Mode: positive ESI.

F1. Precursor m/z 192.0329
58.996 = 25 "C2H3S+";
74.061 = 14 "C3H8NO+";
84.081 = 14 "C5H10N+";
86.990 = 14 "C3H3OS+";
88.040 = 31 "C3H6NO2+";
100.022 = 43 "C4H6NS+ (C2H4O4 lost)";
105.001 = 16 "C3H5O2S+ (C3H5NO2 lost)";
118.086 = 25;
146.027 = 100 "C5H8NO2S+ (CH2O2 lost)";
192.033 = 12 "C6H10NO4S+ precursor"
Ion C6H10NO4S+, likely [M+H]+ of C6H9NO4S; structure open. Class: Carboxylic acids and derivatives. Retention time: 0.4 min.
Chance of each structure for C6H9NO4S [M+H]+: 30% 2-methyl-1,3-thiazolidine-2,4-dicarboxylic acid, CC1(C(=O)O)NC(C(=O)O)CS1 | 12% 2-(carboxymethyl)-1,3-thiazolidine-4-carboxylic acid, O=C(O)CC1NC(C(=O)O)CS1 | 9% thiomorpholine-3,5-dicarboxylic acid, O=C(O)C1CSCC(C(=O)O)N1 | 5% thiomorpholine-2,5-dicarboxylic acid, O=C(O)C1CSC(C(=O)O)CN1 | 44% something else

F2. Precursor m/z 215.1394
55.055 = 11 "C4H7+";
56.050 = 10 "C3H6N+";
70.066 = 100 "C4H8N+";
72.081 = 66 "C4H10N+";
84.081 = 33 "C5H10N+";
86.097 = 14 "C5H12N+";
98.060 = 12 "C5H8NO+";
116.071 = 43 "C5H10NO2+ (C5H9NO lost)";
198.112 = 61 "C10H16NO3+ (NH3 lost)";
215.139 = 29 "C10H19N2O3+ precursor"
Ion formula C10H19N2O3+; adduct and structure open. Class: Carboxylic acids and derivatives. Possibly formed in the source. Retention time: 0.5 min.

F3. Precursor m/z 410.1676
70.066 = 29 "C4H8N+";
84.045 = 12 "C4H6NO+";
84.081 = 27 "C5H10N+";
86.097 = 13 "C5H12N+";
110.072 = 100 "C5H8N3+";
136.076 = 21 "C8H10NO+";
137.046 = 17;
156.077 = 12 "C6H10N3O2+";
295.103 = 40 "C12H15N4O5+";
410.166 = 14 "C17H24N5O7+ precursor"
Ion C17H24N5O7+, likely [M+H]+ of C17H23N5O7; structure open. Retention time: 0.5 min.
Chance of each structure for C17H23N5O7 [M+H]+: 20% CC(=O)NC(CC(=O)O)C(=O)NC(Cc1cnc[nH]1)C(=O)N1CCCC1C(=O)O (in silico) | 80% something else

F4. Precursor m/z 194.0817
70.066 = 34 "C4H8N+";
84.081 = 26;
86.097 = 29;
135.044 = 55 "C8H7O2+ (C2H5NO lost)";
136.931 = 30;
148.039 = 33 "C8H6NO2+ (C2H6O lost)";
148.076 = 42 "C9H10NO+ (CH2O2 lost)";
154.942 = 38;
172.952 = 31;
176.071 = 100 "C10H10NO2+ (H2O lost)"
Ion formula C10H12NO3+; adduct and structure open. Retention time: 0.5 min.

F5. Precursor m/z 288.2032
70.066 = 100 "C4H8N+";
72.081 = 38 "C4H10N+";
84.045 = 19 "C4H6NO+";
84.081 = 54 "C5H10N+";
86.097 = 38 "C5H12N+";
112.051 = 17 "C4H6N3O+";
116.071 = 16 "C5H10NO2+";
129.102 = 22 "C6H13N2O+";
175.119 = 15 "C6H15N4O2+";
288.203 = 39 "C12H26N5O3+ precursor"
Ion C12H26N5O3+, likely [M+H]+ of C12H25N5O3; structure open. Class: Carboxylic acids and derivatives. Retention time: 0.6 min.

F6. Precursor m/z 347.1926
60.045 = 23 "C2H6NO+";
70.066 = 61 "C4H8N+";
72.081 = 31 "C4H10N+";
84.045 = 29 "C4H6NO+";
84.081 = 47 "C5H10N+";
86.097 = 100 "C5H12N+";
110.072 = 16 "C5H8N3+";
129.102 = 19 "C6H13N2O+";
136.062 = 24 "C4H10NO4+";
201.123 = 15 "C9H17N2O3+"
Ion C14H27N4O6+, likely [M+H]+ of C14H26N4O6; structure open. Retention time: 1.0 min.

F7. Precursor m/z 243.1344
70.066 = 84 "C4H8N+";
72.081 = 22 "C4H10N+";
84.045 = 81 "C4H6NO+";
84.081 = 47 "C5H10N+";
85.029 = 20 "C4H5O2+";
86.097 = 100 "C5H12N+";
129.102 = 23 "C6H13N2O+";
132.102 = 39 "C6H14NO2+";
170.914 = 22;
197.128 = 36 "C10H17N2O2+ (CH2O2 lost)"
Ion C11H19N2O4+, likely [M+H]+ of C11H18N2O4; structure open. Class: Carboxylic acids and derivatives. Retention time: 1.1 min.
Chance of each structure for C11H18N2O4 [M+H]+: 13% Pyroglutamylleucine, CC(C)CC(NC(=O)C1CCC(=O)N1)C(=O)O | 5% CC1OC(=O)C(C(C)C)N(C)C(=O)CNC1=O (in silico) | 4% CC=C(NC=O)C(=O)NC(CC(C)C)C(=O)O (in silico) | 78% something else

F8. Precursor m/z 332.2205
70.066 = 45 "C4H8N+";
72.081 = 100 "C4H10N+";
74.061 = 44 "C3H8NO+";
84.081 = 25 "C5H10N+";
86.097 = 47 "C5H12N+";
110.071 = 13 "C5H8N3+";
128.107 = 22 "C7H14NO+";
173.128 = 40 "C8H17N2O2+";
201.123 = 51 "C9H17N2O3+";
233.149 = 24 "C10H21N2O4+ (C5H9NO lost)"
Ion C15H30N3O5+, likely [M+H]+ of C15H29N3O5; structure open. Class: Polypeptides. Retention time: 2.2 min.
Chance of each structure for C15H29N3O5 [M+H]+: 13% Val-Thr-Leu, CC(C)CC(NC(=O)C(NC(=O)C(N)C(C)C)C(C)O)C(=O)O | 5% Val-Thr-Ile, CCC(C)C(NC(=O)C(NC(=O)C(N)C(C)C)C(C)O)C(=O)O | 82% something else

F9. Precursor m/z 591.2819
70.066 = 100 "C4H8N+";
72.081 = 53 "C4H10N+";
84.081 = 24 "C5H10N+";
86.097 = 25 "C5H12N+";
110.071 = 10 "C5H8N3+";
120.081 = 10 "C8H10N+";
129.102 = 16 "C6H13N2O+";
185.092 = 12 "C8H13N2O3+";
213.087 = 10 "C9H13N2O4+";
312.155 = 11
Ion C27H39N6O9+, likely [M+H]+ of C27H38N6O9; structure open. Retention time: 2.3 min.
Chance of each structure for C27H38N6O9 [M+H]+: 21% CC(C)C(NC(=O)C1CCCN1C(=O)C(N)CC(=O)O)C(=O)NC(CC(N)=O)C(=O)NC(Cc1ccccc1)C(=O)O (in silico) | 79% something else

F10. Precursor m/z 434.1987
70.066 = 93 "C4H8N+";
72.081 = 32 "C4H10N+";
76.022 = 78 "C2H6NS+";
84.045 = 60 "C4H6NO+";
84.081 = 57 "C5H10N+";
86.097 = 67 "C5H12N+";
159.084 = 100 "C8H15OS+";
162.022 = 32 "C5H8NO3S+";
179.049 = 44 "C5H11N2O3S+";
287.142 = 96 "C13H23N2O3S+"
Ion C18H32N3O7S+, likely [M+H]+ of C18H31N3O7S; structure open. Class: Carboxylic acids and derivatives. Retention time: 2.4 min.
Chance of each structure for C18H31N3O7S [M+H]+: 20% CCCCCC(=O)CCSCC(NC(=O)CCC(N)C(=O)O)C(=O)NCC(=O)O (in silico) | 4% CCCCCC(CC=O)SCC(NC(=O)CCC(N)C(=O)O)C(=O)NCC(=O)O | 76% something else

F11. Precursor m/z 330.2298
67.055 = 72 "C5H7+";
81.070 = 26 "C6H9+";
84.081 = 21 "C5H10N+";
85.029 = 71 "C4H5O2+";
95.086 = 22 "C7H11+";
109.101 = 94 "C8H13+";
127.112 = 20 "C8H15O+";
210.185 = 62 "C13H24NO+";
268.173 = 20;
330.227 = 100 "C17H32NO5+ precursor"
Ion formula C17H32NO5+; adduct and structure open. Retention time: 2.5 min.

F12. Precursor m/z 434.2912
67.055 = 15 "C5H7+";
70.066 = 26 "C4H8N+";
81.070 = 18 "C6H9+";
84.081 = 27 "C5H10N+";
86.097 = 18 "C5H12N+";
104.107 = 14 "C5H14NO+";
162.127 = 14 "C11H16N+";
208.133 = 16 "C12H18NO2+";
388.285 = 14 "C24H38NO3+ (CH2O2 lost)";
434.290 = 100 "C25H40NO5+ precursor"
Precursor ion composition C25H40NO5+; no structure assigned. Retention time: 2.6 min.

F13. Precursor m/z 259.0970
93.070 = 10 "C7H9+";
119.049 = 9 "C8H7O+";
121.065 = 90 "C8H9O+";
122.068 = 8;
137.060 = 20 "C8H9O2+";
149.060 = 100 "C9H9O2+";
150.063 = 9;
165.055 = 19 "C9H9O3+ (C6H6O lost)";
213.091 = 7 "C14H13O2+ (CH2O2 lost)";
259.096 = 18 "C15H15O4+ precursor"
Ion formula C15H15O4+; adduct and structure open. Class: Stilbenes. Retention time: 2.6 min.

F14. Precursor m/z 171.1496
55.055 = 30 "C4H7+";
72.045 = 100 "C3H6NO+ (C6H13N lost)";
83.086 = 31 "C6H11+ (C3H8N2O lost)";
84.045 = 24 "C4H6NO+ (C5H13N lost)";
89.071 = 92 "C3H9N2O+ (C6H10 lost)";
92.050 = 25 "C6H6N+ (C3H13NO lost)";
93.058 = 36 "C6H7N+•";
128.951 = 50;
130.966 = 19;
171.149 = 97 "C9H19N2O+ precursor"
Ion C9H19N2O+, likely [M+H]+ of C9H18N2O; structure open. Retention time: 2.7 min.

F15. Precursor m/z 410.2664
55.055 = 15 "C4H7+";
69.071 = 14 "C5H9+";
72.081 = 11 "C4H10N+";
84.081 = 43 "C5H10N+";
238.253 = 100 "C16H32N+";
239.256 = 18;
256.263 = 59 "C16H34NO+";
392.256 = 35 "C19H39NO5P+ (H2O lost)";
393.260 = 11;
410.266 = 67 "C19H41NO6P+ precursor"
Lipid LPE O-14:1 (C19H40NO6P, [M+H]+); chains and positions are not fixed. Retention time: 2.9 min.

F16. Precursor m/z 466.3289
60.081 = 19 "C3H10N+";
71.073 = 9;
85.029 = 23 "C4H5O2+";
86.097 = 71 "C5H12N+";
104.107 = 100 "C5H14NO+";
125.000 = 47 "C2H6O4P+";
181.026 = 9 "C5H10O5P+";
184.073 = 57 "C5H15NO4P+";
325.273 = 14 "C20H37O3+";
466.328 = 59 "C23H49NO6P+ precursor"
Lipid LPC O-15:1 (C23H48NO6P, [M+H]+); chains and positions are not fixed. Retention time: 2.9 min.

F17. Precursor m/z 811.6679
60.081 = 6 "C3H10N+";
71.074 = 3;
86.097 = 30 "C5H12N+";
98.984 = 3;
125.000 = 21 "C2H6O4P+";
184.073 = 100 "C5H15NO4P+";
185.077 = 3
Fragments are those of a sphingomyelin. Mass fits SM 42:3;O2, C47H91N2O6P, as [M+H]+. Only the total of carbons and double bonds is known. Retention time: 3.1 min.

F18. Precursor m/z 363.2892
55.055 = 11 "C4H7+";
67.055 = 22 "C5H7+";
69.070 = 13 "C5H9+";
81.070 = 24 "C6H9+";
93.070 = 14 "C7H9+";
95.086 = 21 "C7H11+";
107.086 = 11 "C8H11+";
123.081 = 32 "C8H11O+";
179.143 = 37 "C12H19O+";
363.289 = 100 "C23H39O3+ precursor"
Ion formula C23H39O3+; adduct and structure open. Retention time: 3.3 min.

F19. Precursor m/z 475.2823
67.055 = 32 "C5H7+";
81.070 = 40 "C6H9+";
93.070 = 27 "C7H9+";
95.086 = 36 "C7H11+";
98.985 = 26 "H4O4P+";
113.000 = 100 "CH6O4P+";
155.010 = 32 "C3H8O5P+";
169.026 = 61 "C4H10O5P+";
289.252 = 20 "C20H33O+";
363.289 = 35 "C23H39O3+"
Ion C24H44O7P+, likely [M+H]+ of C24H43O7P; structure open. Class: Glycerophospholipids. Retention time: 3.4 min.
Chance of each structure for C24H43O7P [M+H]+: 16% CCCCCC=CCC=CCC=CCCCCCCC(=O)OCC(O)COP(=O)(O)OC (in silico) | 84% something else

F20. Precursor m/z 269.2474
55.055 = 68 "C4H7+";
57.071 = 52 "C4H9+";
69.070 = 100 "C5H9+";
81.070 = 59 "C6H9+";
83.086 = 72 "C6H11+";
95.086 = 52 "C7H11+";
97.102 = 49 "C7H13+";
121.101 = 46 "C9H13+";
219.211 = 73 "C16H27+ (CH6O2 lost)";
237.221 = 52 "C16H29O+ (CH4O lost)"
Ion formula C17H33O2+; adduct and structure open. Class: Fatty Acyls. Retention time: 3.5 min.
Chance of each structure for C17H34O3 [M+H-H2O]+: 7% methyl 7-hydroxyhexadecanoate, CCCCCCCCCC(O)CCCCCC(=O)OC | 7% methyl 10-hydroxyhexadecanoate, CCCCCCC(O)CCCCCCCCC(=O)OC | 6% methyl 8-hydroxyhexadecanoate, CCCCCCCCC(O)CCCCCCC(=O)OC | 5% methyl 6-hydroxyhexadecanoate, CCCCCCCCCCC(O)CCCCC(=O)OC | 3% methyl 9-hydroxyhexadecanoate, CCCCCCCC(O)CCCCCCCC(=O)OC | 72% something else

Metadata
Organism or sample type: Mus musculus
Acquired on: Q Exactive Plus
Intestine segment position: C
Time: 10 days of treatment
Material: large intestine tissue
Treatment: none (uninfected)
Health: uninfected
Project: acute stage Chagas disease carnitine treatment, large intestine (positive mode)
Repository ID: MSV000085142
